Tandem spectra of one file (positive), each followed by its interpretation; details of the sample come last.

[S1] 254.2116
81.0701[22] C6H9+ (C9H19NO2 lost)
95.0858[32] C7H11+ (C8H17NO2 lost)
109.1014[21] C8H13+ (C7H15NO2 lost)
135.1169[20] C10H15+ (C5H13NO2 lost)
142.0859[19]
145.1011[19]
159.1168[19] C12H15+ (C3H13NO2 lost)
208.2058[41] C14H26N+ (CH2O2 lost)
222.1212[24]
254.2119[100] precursor
-> Ion formula C15H28NO2+; adduct and structure open. Retention 8.7 min.

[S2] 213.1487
83.0857[6] C6H11+ (C6H10O3 lost)
99.0805[5] C6H11O+ (C6H10O2 lost)
109.0650[7] C7H9O+ (C5H12O2 lost)
127.0755[100] C7H11O2+ (C5H10O lost)
139.0388[6]
139.0756[14] C8H11O2+ (C4H10O lost)
141.0912[6] C8H13O2+ (C4H8O lost)
167.1070[7] C10H15O2+ (C2H6O lost)
195.1381[57] C12H19O2+ (H2O lost)
213.1461[16]
-> Ion formula C12H21O3+; adduct and structure open. Retention 8.7 min.

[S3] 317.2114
93.0701[62] C7H9+
95.0494[100] C6H7O+
107.0856[67] C8H11+
131.0856[66] C10H11+ (C10H18O3 lost)
145.1014[77] C11H13+ (C9H16O3 lost)
183.1168[67] C14H15+ (C6H14O3 lost)
271.1695[72] C18H23O2+ (C2H6O lost)
299.1640[74]
299.2008[83] C20H27O2+ (H2O lost)
317.2106[97] precursor
-> Ion formula C20H29O3+; adduct and structure open. Retention 8.7 min.

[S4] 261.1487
149.0962[9] C10H13O+ (C6H8O2 lost)
159.0806[8] C11H11O+ (C5H10O2 lost)
161.0963[7] C11H13O+ (C5H8O2 lost)
173.1326[7] C13H17+ (C3H4O3 lost)
177.0911[15] C11H13O2+ (C5H8O lost)
187.1119[36] C13H15O+ (C3H6O2 lost)
201.1275[16] C14H17O+ (C2H4O2 lost)
205.0861[25] C12H13O3+ (C4H8 lost)
243.1381[8] C16H19O2+ (H2O lost)
261.1489[100] precursor
-> Ion formula C16H21O3+; adduct and structure open. Retention 8.7 min.

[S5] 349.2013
95.0857[24] C7H11+
97.0649[30] C6H9O+
107.0493[34] C7H7O+
113.0962[54] C7H13O+
125.0599[28] C7H9O2+
155.1068[100] C9H15O2+ (C11H14O3 lost)
159.1172[15] C12H15+ (C8H14O5 lost)
285.1845[15] C19H25O2+ (CH2O2 + H2O lost)
331.1904[27] C20H27O4+ (H2O lost)
349.2004[37] precursor
-> Ion formula C20H29O5+; adduct and structure open. Retention 8.7 min.

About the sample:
Source given for the study: Ocean Environmental Samples
MS platform: Q Exactive
Study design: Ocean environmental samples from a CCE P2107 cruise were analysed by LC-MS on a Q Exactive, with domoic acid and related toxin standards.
Method: Q Exactive
Setting: ocean, CCE P2107 cruise
Title: 220420 CCEP2107JA EnvMetabOrbi
